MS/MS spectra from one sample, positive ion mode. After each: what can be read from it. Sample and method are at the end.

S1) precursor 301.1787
• (301.1786 100) C19H25O3+ (precursor)
• (255.1736 36) C18H23O+ (loss of CH2O2)
• (131.0851 19) C10H11+ (loss of C9H14O3)
• (109.1007 6) C8H13+ (loss of C11H12O3)
• (143.0851 2) C11H11+ (loss of C8H14O3)
• (283.1681 2) C19H23O2+ (loss of H2O)
• (173.0955 2) C12H13O+ (loss of C7H12O2)
• (237.1632 2) C18H21+ (loss of CH2O2 + H2O)
• (211.1473 2) C16H19+ (loss of C3H6O3)
The ion is C19H25O3+. (p = 1.00). tR 8.4 min.

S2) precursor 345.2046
• (203.1061 100) C13H15O2+ (loss of C8H14O2)
• (345.2040 42) C21H29O4+ (precursor)
• (285.1841 20) C19H25O2+ (loss of C2H4O2)
• (227.1425 10) C16H19O+ (loss of C5H10O3)
• (267.1737 3)
Ion C21H29O4+, likely [M+H]+ of C21H28O4; structure open. Likely class: Prenol lipids. (p = 0.96). tR 8.4 min.
Candidates for C21H28O4 [M+H]+, with the chance of each: COC(=O)C1(C)CCCC2(C)c3cc(OC)c(C(C)=O)cc3CCC12, p=24% | Methyl 15-hydroxy-7-oxodehydroabietate, COC(=O)C1(C)CCCC2(C)c3ccc(C(C)(C)O)cc3C(=O)CC12, p=12% | COC(=O)C1(C)CCCC2(C)c3cc(O)c(C(C)C)cc3C(=O)CC12, p=4% | none of these, p=60%

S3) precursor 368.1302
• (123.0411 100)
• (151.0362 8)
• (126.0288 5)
Not annotated. tR 7.3 min.

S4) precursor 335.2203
• (335.2200 100) C20H31O4+ (precursor)
• (183.1009 63) C10H15O3+ (loss of C10H16O)
• (165.0904 30) C10H13O2+ (loss of C10H18O2)
• (193.0850 25) C11H13O3+ (loss of C9H18O)
• (271.2045 15) C19H27O+ (loss of CH2O2 + H2O)
• (221.1528 12) C14H21O2+ (loss of C6H10O2)
• (299.1997 12) C20H27O2+ (loss of 2 H2O)
• (317.2110 11)
• (151.1110 9) C10H15O+ (loss of C10H16O3)
• (137.0954 7) C9H13O+ (loss of C11H18O3)
• (123.0798 6) C8H11O+
• (289.2156 6) C19H29O2+ (loss of CH2O2)
• (109.1002 5) C8H13+
• (317.1733 5)
The ion is C20H31O4+. (p = 0.99). tR 7.3 min.

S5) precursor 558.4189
• (117.0904 100) C6H13O2+
• (59.0487 70) C3H7O+
• (175.1321 28) C9H19O3+
• (115.0748 6) C6H11O2+
• (233.1786 6)
• (57.0331 5) C3H5O+
• (99.0797 4) C6H11O+
• (135.1011 4)
• (101.0956 3)
[M+NH4]+ of C27H56O10: PPG (9), CC(O)COC(C)COC(C)COC(C)COC(C)COC(C)COC(C)COC(C)COC(C)CO. Likely class: Organooxygen compounds. (p = 0.95). tR 7.7 min.
Candidates for C27H56O10 [M+NH4]+, with the chance of each: PPG (9), CC(O)COC(C)COC(C)COC(C)COC(C)COC(C)COC(C)COC(C)COC(C)CO, p=95% | none of these, p=5%

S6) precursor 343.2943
• (240.2311 100) C15H30NO+ (loss of C4H9NO2)
The ion is C19H39N2O3+. Likely class: Carboxylic acids and derivatives. (p = 1.00). tR 7.5 min.

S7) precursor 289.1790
• (271.1685 100) C18H23O2+ (loss of H2O)
• (289.1790 66) C18H25O3+ (precursor)
• (243.1737 42) C17H23O+ (loss of CH2O2)
Ion C18H25O3+, likely [M+H]+ of C18H24O3; structure open. (p = 0.96). tR 8.8 min.

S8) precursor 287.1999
• (287.1999 100) C19H27O2+ (precursor)
• (227.1425 33) C16H19O+ (loss of C3H8O)
• (269.1893 28) C19H25O+ (loss of H2O)
• (213.1269 22) C15H17O+ (loss of C4H10O)
• (171.0800 5) C12H11O+ (loss of C7H16O)
• (269.1535 2)
• (209.0590 2)
• (241.1584 2) C17H21O+ (loss of C2H6O)
• (241.1944 2) C18H25+ (loss of CH2O2)
• (131.0850 2) C10H11+ (loss of C9H16O2)
• (187.1110 1) C13H15O+ (loss of C6H12O)
• (226.1349 1)
• (245.1533 1)
• (259.1686 1)
The ion is C19H27O2+. Likely class: Prenol lipids. (p = 1.00). tR 8.9 min.

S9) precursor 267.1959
• (249.1837 100) C16H25O2+ (loss of H2O)
• (267.1945 77) C16H27O3+ (precursor)
• (225.1267 41)
• (221.1894 32) C15H25O+ (loss of CH2O2)
• (179.0846 29)
• (250.0798 24)
• (109.1005 24) C8H13+ (loss of C8H14O3)
• (95.0851 23) C7H11+ (loss of C9H16O3)
• (231.1740 23) C16H23O+ (loss of 2 H2O)
• (239.1056 22)
• (211.1108 22)
• (217.1941 22)
• (121.1005 21) C9H13+ (loss of C7H14O3)
• (249.1448 19)
The ion is C16H27O3+. (p = 1.00). tR 8.7 min.

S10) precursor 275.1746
• (182.1171 100) C10H16NO2+ (loss of C6H7N)
• (98.0232 54) C4H4NO2+ (loss of C12H19N)
• (174.0545 20) C10H8NO2+ (loss of C6H15N)
• (85.1007 12) C6H13+ (loss of C10H10N2O2)
• (102.1273 6) C6H16N+ (loss of C10H7NO2)
Ion C16H23N2O2+, likely [M+H]+ of C16H22N2O2; structure open. Likely class: Benzene and substituted derivatives. (p = 0.97). tR 8.5 min.

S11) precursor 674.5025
• (117.0906 100) C6H13O2+
• (59.0495 68) C3H7O+
• (175.1326 25) C9H19O3+
• (115.0749 12) C6H11O2+
• (233.1738 8) C12H25O4+
• (99.0800 6) C6H11O+
• (101.0954 5) C6H13O+
• (97.0640 4) C6H9O+
• (57.0339 4) C3H5O+
• (135.1009 4)
• (87.0435 4)
[M+NH4]+ of C33H68O12: PPG (11), CC(O)COC(C)COC(C)COC(C)COC(C)COC(C)COC(C)COC(C)COC(C)COC(C)COC(C)CO. Likely class: Organooxygen compounds. (p = 0.92). tR 8.7 min.
Candidates for C33H68O12 [M+NH4]+, with the chance of each: PPG (11), CC(O)COC(C)COC(C)COC(C)COC(C)COC(C)COC(C)COC(C)COC(C)COC(C)COC(C)CO, p=92% | none of these, p=8%

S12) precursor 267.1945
• (267.1942 100) C16H27O3+ (precursor)
• (249.1839 82) C16H25O2+ (loss of H2O)
• (193.1579 11)
• (109.0642 8) C7H9O+ (loss of C9H18O2)
• (107.0850 6) C8H11+ (loss of C8H16O3)
• (95.0850 5) C7H11+ (loss of C9H16O3)
• (121.1006 5) C9H13+ (loss of C7H14O3)
• (135.1163 4) C10H15+ (loss of C6H12O3)
• (93.0693 4) C7H9+ (loss of C9H18O3)
• (221.1889 4) C15H25O+ (loss of CH2O2)
• (109.1006 3) C8H13+ (loss of C8H14O3)
• (147.1162 3) C11H15+ (loss of C5H12O3)
• (133.1008 3) C10H13+ (loss of C6H14O3)
• (81.0694 3) C6H9+ (loss of C10H18O3)
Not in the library, but it fragments like FA 18:2;O offset by -30.0470 = -C2H6. So [M+H]+ of C16H26O3. Treat the relationship as a lead only. tR 8.0 min.

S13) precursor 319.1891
• (319.1886 100) C19H27O4+ (precursor)
• (273.1840 20) C18H25O2+ (loss of CH2O2)
• (255.1735 15) C18H23O+ (loss of CH2O2 + H2O)
• (301.1801 7)
• (291.1943 7) C18H27O3+ (loss of CO)
• (245.1891 5) C17H25O+ (loss of C2H2O3)
• (221.1643 5)
• (227.1788 3) C17H23+ (loss of C2H4O4)
• (211.1472 3) C16H19+ (loss of C3H8O4)
• (283.1696 2)
• (243.1732 2) C17H23O+ (loss of C2H4O3)
• (275.1638 2) C17H23O3+ (loss of C2H4O)
• (237.1630 2) C18H21+ (loss of CH6O4)
• (95.0851 2) C7H11+
The ion is C19H27O4+. (p = 1.00). tR 7.4 min.

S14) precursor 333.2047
• (333.2027 100) C20H29O4+ (precursor)
• (173.1319 14) C13H17+ (loss of C7H12O4)
• (287.1997 14) C19H27O2+ (loss of CH2O2)
• (243.2099 13) C18H27+ (loss of C2H2O4)
• (315.1941 13) C20H27O3+ (loss of H2O)
• (241.1942 11) C18H25+ (loss of C2H4O4)
• (269.1889 9) C19H25O+ (loss of CH2O2 + H2O)
• (159.1162 8) C12H15+ (loss of C8H14O4)
• (259.2048 7) C18H27O+ (loss of C2H2O3)
• (203.1059 6) C13H15O2+ (loss of C7H14O2)
• (199.1474 3) C15H19+ (loss of C5H10O4)
• (201.1633 3) C15H21+ (loss of C5H8O4)
• (231.1369 3) C15H19O2+ (loss of C5H10O2)
• (217.1216 3) C14H17O2+ (loss of C6H12O2)
Ion C20H29O4+, likely [M+H]+ of C20H28O4; structure open. (p = 0.94). tR 7.5 min.

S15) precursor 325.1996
• (307.1894 100) C18H27O4+ (loss of H2O)
• (275.1634 95) C17H23O3+ (loss of CH6O2)
• (127.0749 59) C7H11O2+ (loss of C11H18O3)
• (257.1528 37) C17H21O2+ (loss of CH8O3)
• (179.1061 33) C11H15O2+ (loss of C7H14O3)
• (247.1685 31) C16H23O2+ (loss of C2H6O3)
• (181.1218 29) C11H17O2+ (loss of C7H12O3)
• (229.1580 25) C16H21O+ (loss of C2H8O4)
• (293.1739 24) C17H25O4+ (loss of CH4O)
• (289.1790 17) C18H25O3+ (loss of 2 H2O)
• (279.1945 15) C17H27O3+ (loss of CH2O2)
• (325.2020 15) C18H29O5+ (precursor)
• (155.0698 14) C8H11O3+ (loss of C10H18O2)
• (261.1840 13) C17H25O2+ (loss of CH2O2 + H2O)
The ion is C18H29O5+. (p = 1.00). tR 9.3 min.

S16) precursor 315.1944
• (315.1954 100) C20H27O3+ (precursor)
• (297.1841 23) C20H25O2+ (loss of H2O)
• (269.1893 14) C19H25O+ (loss of CH2O2)
• (187.1112 7) C13H15O+ (loss of C7H12O2)
• (199.1472 5) C15H19+ (loss of C5H8O3)
• (251.1788 3) C19H23+ (loss of CH2O2 + H2O)
• (255.1748 3)
• (297.1488 3)
• (255.1372 3) C17H19O2+ (loss of C3H8O)
• (213.1260 3) C15H17O+ (loss of C5H10O2)
• (287.1975 2)
• (297.2190 2)
• (279.1730 2) C20H23O+ (loss of 2 H2O)
• (227.1418 2) C16H19O+ (loss of C4H8O2)
The ion is C20H27O3+. (p = 0.99). tR 8.8 min.

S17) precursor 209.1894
• (209.1893 100) C14H25O+ (precursor)
• (153.1269 9) C10H17O+ (loss of C4H8)
• (135.1164 7) C10H15+ (loss of C4H10O)
• (167.1424 5) C11H19O+ (loss of C3H6)
• (191.1428 5)
• (191.1064 5)
• (191.1788 4) C14H23+ (loss of H2O)
• (100.1116 4)
• (149.1321 4) C11H17+ (loss of C3H8O)
• (125.0957 4) C8H13O+ (loss of C6H12)
• (95.0851 4) C7H11+ (loss of C7H14O)
• (109.1007 4) C8H13+ (loss of C6H12O)
• (107.0850 3) C8H11+ (loss of C6H14O)
• (121.1008 3) C9H13+ (loss of C5H12O)
The ion is C14H25O+. (p = 1.00). tR 8.4 min.

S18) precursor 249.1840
• (249.1827 100) C16H25O2+ (precursor)
• (231.1733 56) C16H23O+ (loss of H2O)
• (123.0798 11) C8H11O+ (loss of C8H14O)
• (231.1408 7)
• (189.1626 7) C14H21+ (loss of C2H4O2)
• (161.0955 6) C11H13O+ (loss of C5H12O)
• (189.1269 5) C13H17O+ (loss of C3H8O)
• (213.1629 5) C16H21+ (loss of 2 H2O)
• (133.1006 4) C10H13+ (loss of C6H12O2)
• (191.1424 4) C13H19O+ (loss of C3H6O)
• (147.1163 4) C11H15+ (loss of C5H10O2)
• (109.0642 4) C7H9O+ (loss of C9H16O)
• (121.1006 3) C9H13+ (loss of C7H12O2)
• (203.1424 3) C14H19O+ (loss of C2H6O)
The ion is C16H25O2+. (p = 1.00) May be an in-source fragment of S12. tR 8.0 min.

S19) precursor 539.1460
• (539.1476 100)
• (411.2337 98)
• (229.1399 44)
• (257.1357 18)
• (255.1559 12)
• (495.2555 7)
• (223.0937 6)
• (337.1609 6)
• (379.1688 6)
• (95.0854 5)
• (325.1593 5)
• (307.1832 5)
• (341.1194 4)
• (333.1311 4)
No confident match or formula. tR 8.1 min.

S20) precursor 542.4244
• (117.0904 100) C6H13O2+
• (59.0495 70) C3H7O+
• (175.1321 23) C9H19O3+
• (101.0955 22) C6H13O+
• (59.0465 13)
• (510.2688 8)
• (255.1566 8)
• (233.1734 7) C12H25O4+
• (159.1362 6)
• (433.3491 5)
• (224.2709 4)
• (478.2518 4)
• (353.1447 4)
• (99.0801 4)
Ion C27H60NO9+, likely [M+NH4]+ of C27H56O9; structure open. Likely class: Organooxygen compounds. (p = 0.93). tR 9.3 min.
Candidates for C27H56O9 [M+NH4]+, with the chance of each: CCCOC(C)COC(C)COC(C)COC(C)COC(C)COC(C)COC(C)COC(C)CO, p=22% | CC(O)COC(C)COC(C)COC(C)COC(C)COC(C)COC(C)COC(C)COC(C)C (in silico), p=16% | none of these, p=62%

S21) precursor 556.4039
• (115.0749 100) C6H11O2+
• (117.0905 50) C6H13O2+
• (59.0494 39) C3H7O+
• (175.1324 14) C9H19O3+
• (97.0642 12) C6H9O+
• (173.1162 6) C9H17O3+
• (87.0435 5) C4H7O2+
• (233.1736 5) C12H25O4+
• (75.0437 4)
• (380.7573 3)
Ion C27H58NO10+, likely [M+NH4]+ of C27H54O10; structure open. Likely class: Organooxygen compounds. (p = 0.92). tR 8.0 min.
Candidates for C27H54O10 [M+NH4]+, with the chance of each: CC(O)COC(C)COC(C)COC(C)COC(C)COC(C)COC(C)COC(C)COCC1CO1 (in silico), p=11% | CC(CO)OCC(C)OCC(C)OCC(C)OCC(C)OCC(C)OCC(C)OCC(C)OCC1CO1 (in silico), p=3% | none of these, p=86%

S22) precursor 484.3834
• (117.0905 100) C6H13O2+
• (59.0494 73) C3H7O+
• (101.0955 26) C6H13O+
• (175.1321 19) C9H19O3+
• (159.1376 11) C9H19O2+
• (233.1736 8) C12H25O4+
• (115.0749 6) C6H11O2+
• (213.1095 6)
• (83.0849 6) C6H11+
• (261.1449 5)
• (135.1014 4) C6H15O3+
• (185.0774 4)
• (99.0795 3)
• (57.0338 3)
Ion C24H54NO8+, likely [M+NH4]+ of C24H50O8; structure open. Likely class: Organooxygen compounds. (p = 0.95). tR 8.9 min.
Candidates for C24H50O8 [M+NH4]+, with the chance of each: CCCOC(C)COC(C)COC(C)COC(C)COC(C)COC(C)COC(C)CO, p=33% | CC(O)COC(C)COC(C)COC(C)COC(C)COC(C)COC(C)COC(C)C (in silico), p=13% | none of these, p=54%

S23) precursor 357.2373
• (325.2110 100) C17H29N2O4+ (loss of CH4O)
• (255.1695 16) C13H23N2O3+ (loss of C5H10O2)
• (325.1784 4)
• (339.2346 3)
The ion is C18H33N2O5+. (p = 0.97). tR 8.8 min.

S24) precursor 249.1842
• (249.1842 100) C16H25O2+ (precursor)
• (213.1635 20) C16H21+ (loss of 2 H2O)
• (231.1739 20) C16H23O+ (loss of H2O)
• (203.1791 10) C15H23+ (loss of CH2O2)
• (221.1896 10) C15H25O+ (loss of CO)
• (163.1479 7) C12H19+ (loss of C4H6O2)
• (207.1741 6) C14H23O+ (loss of C2H2O)
• (189.1635 6) C14H21+ (loss of C2H4O2)
• (173.1322 4) C13H17+ (loss of C3H8O2)
• (177.1634 4) C13H21+ (loss of C3H4O2)
• (147.1166 4) C11H15+ (loss of C5H10O2)
• (165.1271 4) C11H17O+ (loss of C5H8O)
• (133.1009 3) C10H13+ (loss of C6H12O2)
• (161.1323 3) C12H17+ (loss of C4H8O2)
Ion C16H25O2+, likely [M+H]+ of C16H24O2; structure open. (p = 0.77). tR 8.8 min.

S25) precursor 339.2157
• (321.2053 100) C19H29O4+ (loss of H2O)
• (289.1791 70) C18H25O3+ (loss of CH6O2)
• (261.1842 58) C17H25O2+ (loss of C2H6O3)
• (271.1685 58) C18H23O2+ (loss of CH8O3)
• (339.2152 55) C19H31O5+ (precursor)
• (229.1580 40) C16H21O+ (loss of C3H10O4)
• (195.1374 38) C12H19O2+ (loss of C7H12O3)
• (303.1947 34) C19H27O3+ (loss of 2 H2O)
• (127.0749 33) C7H11O2+
• (123.1164 26) C9H15+
• (193.1217 25) C12H17O2+ (loss of C7H14O3)
• (243.1738 13) C17H23O+ (loss of C2H8O4)
• (307.1895 11) C18H27O4+ (loss of CH4O)
• (293.2110 9)
The ion is C19H31O5+. (p = 1.00). tR 9.2 min.

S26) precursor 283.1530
• (99.0436 100) C5H7O2+ (loss of C10H16O3)
• (265.1779 28)
• (165.0901 22) C10H13O2+ (loss of C5H10O3)
• (247.1699 19)
• (168.1017 18)
• (283.1505 15) C15H23O5+ (precursor)
• (109.1007 14) C8H13+ (loss of C7H10O5)
• (123.0797 14) C8H11O+ (loss of C7H12O4)
• (265.1217 13)
• (83.0489 13) C5H7O+
• (183.1013 13) C10H15O3+ (loss of C5H8O2)
• (255.1010 13)
• (265.0856 12)
• (241.1216 12)
The ion is C15H23O5+. (p = 1.00). tR 7.3 min.
Candidates for C15H22O5 [M+H]+, with the chance of each: artemisinin, CC1CCC2C(C)C(=O)OC3OC4(C)CCC1C32OO4, p=8% | 2,5,8,11,14-Pentadecanepentone, CC(=O)CCC(=O)CCC(=O)CCC(=O)CCC(C)=O, p=5% | none of these, p=87%

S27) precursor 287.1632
• (287.1633 100) C18H23O3+ (precursor)
• (159.0799 90) C11H11O+ (loss of C7H12O2)
• (241.1580 20) C17H21O+ (loss of CH2O2)
• (171.0799 6) C12H11O+ (loss of C6H12O2)
• (185.0954 6) C13H13O+ (loss of C5H10O2)
• (269.1525 4)
• (223.1473 3) C17H19+ (loss of CH2O2 + H2O)
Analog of 1,4a-dimethyl-9-oxo-7-propan-2-yl-3,4,10,10a-tetrahydro-2H-phenanthrene-1-carboxylic acid (CC(C)c1ccc2c(c1)C(=O)CC1C(C)(C(=O)O)CCCC21C); mass difference -28.0313, -C2H4. Likely C18H22O3, observed as [M+H]+. The scaffold is a hypothesis. tR 8.4 min.

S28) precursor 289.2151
• (289.2119 100) C19H29O2+ (precursor)
• (243.2098 59) C18H27+ (loss of CH2O2)
• (271.1687 28)
• (271.2050 15) C19H27O+ (loss of H2O)
• (243.1750 12)
• (279.0219 10)
• (229.1579 9) C16H21O+ (loss of C3H8O)
• (229.1218 9)
• (159.1161 8) C12H15+ (loss of C7H14O2)
• (109.1008 8) C8H13+ (loss of C11H16O2)
• (135.1161 8) C10H15+ (loss of C9H14O2)
• (271.1313 7)
• (187.1478 7) C14H19+ (loss of C5H10O2)
• (107.0850 7) C8H11+ (loss of C11H18O2)
The ion is C19H29O2+. (p = 1.00). tR 8.2 min.

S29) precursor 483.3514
• (59.0488 100) C3H7O+
• (117.0905 98) C6H13O2+
• (175.1324 17) C9H19O3+
• (115.0750 10) C6H11O2+
• (57.0331 5) C3H5O+
• (99.0799 5) C6H11O+
• (101.0953 4) C6H13O+
• (135.1013 4)
• (233.1796 4)
• (229.1450 3)
Level 2: PPG (8) | C24H50O9 | [M+H]+ | C(OC(C)COC(C)COC(C)COC(C)COC(C)COC(C)CO)C(C)OCC(C)O. Class: Organic oxygen compounds > Organooxygen compounds. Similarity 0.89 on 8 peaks. tR 7.1 min.

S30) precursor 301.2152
• (301.2162 100) C20H29O2+ (precursor)
• (187.1111 72) C13H15O+ (loss of C7H14O)
• (283.2055 7) C20H27O+ (loss of H2O)
• (199.1112 7) C14H15O+ (loss of C6H14O)
• (193.1215 5) C12H17O2+ (loss of C8H12)
• (201.1268 5) C14H17O+ (loss of C6H12O)
• (231.1371 5) C15H19O2+ (loss of C5H10)
• (283.1709 4)
• (241.1582 4) C17H21O+ (loss of C3H8O)
• (241.1933 4) C18H25+ (loss of C2H4O2)
• (255.2099 3) C19H27+ (loss of CH2O2)
• (213.1262 3) C15H17O+ (loss of C5H12O)
• (173.0956 3) C12H13O+ (loss of C8H16O)
• (240.2309 3)
The ion is C20H29O2+. (p = 1.00). tR 9.3 min.

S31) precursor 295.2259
• (295.2261 100) C18H31O3+ (precursor)
• (277.2156 58) C18H29O2+ (loss of H2O)
• (249.2207 12) C17H29O+ (loss of CH2O2)
• (95.0850 8) C7H11+
• (109.1007 8) C8H13+ (loss of C10H18O3)
• (259.2048 8) C18H27O+ (loss of 2 H2O)
• (277.1413 7)
• (121.1009 6) C9H13+ (loss of C9H18O3)
• (113.0958 6) C7H13O+ (loss of C11H18O2)
• (161.1321 6) C12H17+ (loss of C6H14O3)
• (135.1163 5) C10H15+ (loss of C8H16O3)
• (123.1161 5) C9H15+ (loss of C9H16O3)
• (231.2104 5) C17H27+ (loss of CH2O2 + H2O)
• (81.0695 5) C6H9+
Ion C18H31O3+, likely [M+H]+ of C18H30O3; structure open. (p = 0.85). tR 9.0 min.
Candidates for C18H30O3 [M+H]+, with the chance of each: 13-(3-oxocyclopenten-1-yl)tridecanoic acid, O=C(O)CCCCCCCCCCCCC1=CC(=O)CC1, p=8% | CCCCCC1=C(CCCCCCCC(=O)O)CCC1=O (in silico), p=4% | 8-((1R,5S)-2-oxo-5-pentylcyclopent-3-en-1-yl)octanoic acid, CCCCCC1C=CC(=O)C1CCCCCCCC(=O)O, p=4% | none of these, p=84%

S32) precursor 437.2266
• (437.2232 100) C18H39NaO8P+ (precursor)
• (337.1375 47) C12H27NaO7P+ (loss of C6H12O)
• (237.0490 11) C6H15NaO6P+
• (219.0388 7) C6H13NaO5P+
• (157.0833 7) C6H14NaO3+
• (146.9816 5) C2H5NaO4P+
• (221.0538 5) C6H15NaO5P+
• (377.1917 5)
• (321.1421 4) C12H27NaO6P+ (loss of C6H12O2)
• (265.1401 3)
• (195.0987 3)
• (251.1243 3)
• (223.0940 3)
• (209.0775 2)
Ion C18H39NaO8P+, likely [M+Na]+ of C18H39O8P; structure open. Likely class: Organic phosphoric acids and derivatives. (p = 0.89). tR 8.1 min.
Candidates for C18H39O8P [M+Na]+, with the chance of each: bis(2-butoxyethyl) 2-(4-hydroxybutoxy)ethyl phosphate, CCCCOCCOP(=O)(OCCOCCCC)OCCOCCCCO, p=36% | bis(2-butoxyethyl) 2-(3-hydroxybutoxy)ethyl phosphate, CCCCOCCOP(=O)(OCCOCCCC)OCCOCCC(C)O, p=25% | bis(2-butoxyethyl) 2-(2-hydroxybutoxy)ethyl phosphate, CCCCOCCOP(=O)(OCCOCCCC)OCCOCC(O)CC (in silico), p=4% | none of these, p=35%

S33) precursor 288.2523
• (106.0858 100) C4H12NO2+ (loss of C12H22O)
• (88.0752 59) C4H10NO+
• (227.1999 50) C14H27O2+ (loss of C2H7NO)
• (270.2427 5)
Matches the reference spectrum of Lauryl diethanolamide. Formula C16H33NO3, ion [M+H]+, structure CCCCCCCCCCCC(=O)N(CCO)CCO. Branching and double-bond position are not determined by this spectrum. Class: Lipids and lipid-like molecules > Fatty Acyls. tR 8.6 min.

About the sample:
Source given for the study: environmental samples
MS platform: LTQ Orbitrap Elite
Study design: Coastal water and aerosol samples were collected near a sewage-polluted river mouth and at a reference site to test whether coastal water pollution transfers to air in sea spray aerosol. Non-targeted LC-MS/MS was used to find chemical links between polluted water and aerosol.
Material: sea spray aerosol on filter
Study: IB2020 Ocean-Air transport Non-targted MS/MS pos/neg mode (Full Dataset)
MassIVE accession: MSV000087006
